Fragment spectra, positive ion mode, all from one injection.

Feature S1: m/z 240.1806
70.0658[25]
89.0602[52] C4H9O2+
112.0872[14]
133.0861[28]
155.0928[47]
177.1120[6] C8H17O4+ (C2H9NO lost)
188.9243[8]
193.9305[9]
195.1227[100] C8H19O5+ (C2H7N lost)
196.1263[8]
Best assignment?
The ion is C10H26NO5+. Likely class: Organooxygen compounds. Estimated probability 0.93. tR 0.6 min.

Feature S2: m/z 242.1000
70.0658[33] C4H8N+
97.0289[12] C5H5O2+
98.9847[54]
99.0445[15] C5H7O2+
109.0288[40] C6H5O2+
112.0372[11] C3H7NNaO2+
112.0873[11]
127.0392[24] C6H7O3+
155.0927[31]
242.0999[100] C9H17NNaO5+ precursor
Which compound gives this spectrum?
C9H17NNaO5+; most likely C9H17NO5 as [M+Na]+. No structure assigned. Estimated probability 0.97. tR 0.6 min.
Ranked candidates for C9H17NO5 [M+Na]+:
pantothenic acid, CC(C)(CO)C(O)C(=O)NCCC(=O)O (27%)
something else (73%)

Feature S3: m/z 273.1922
60.0564[27]
70.0659[39] C4H8N+
97.0288[15] C5H5O2+
114.1029[19] C5H12N3+
130.0977[12] C5H12N3O+
152.0709[18]
168.1384[49] C10H18NO+
170.1541[21] C10H20NO+
214.1438[13] C11H20NO3+ (CH5N3 lost)
273.1922[100] C12H25N4O3+ precursor
Which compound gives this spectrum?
C12H25N4O3+; most likely C12H24N4O3 as [M+H]+. No structure assigned. Likely class: Carboxylic acids and derivatives. Estimated probability 0.92. tR 0.5 min.

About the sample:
Source: Homo sapiens
MS platform: Q Exactive
Study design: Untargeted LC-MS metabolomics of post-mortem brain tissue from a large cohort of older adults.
This injection: material: brain tissue
Data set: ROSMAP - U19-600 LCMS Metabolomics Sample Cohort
Keywords: brain
Repository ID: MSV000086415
